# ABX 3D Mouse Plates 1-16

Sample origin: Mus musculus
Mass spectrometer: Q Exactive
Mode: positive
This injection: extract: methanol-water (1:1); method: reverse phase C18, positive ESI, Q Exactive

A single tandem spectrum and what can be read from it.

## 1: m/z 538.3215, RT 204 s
20-100%: 538.322 [C24H45N5NaO7+ (precursor)] 425.237 [C18H34N4NaO6+] 324.189 278.184
0-20%: 426.241 407.227 [C18H32N4NaO5+] 381.211 [C16H30N4NaO5+] 379.232 [C17H32N4NaO4+] 363.237 306.179 211.105 [C8H16N2NaO3+] 192.111 [C8H15N3NaO+] 120.081 [C8H10N+] 86.097 [C5H12N+] 72.081 [C4H10N+] 70.065 [C4H8N+]
ID: Ion C24H45N5NaO7+, likely [M+Na]+ of C24H45N5O7; structure open. Class: Carboxylic acids and derivatives.
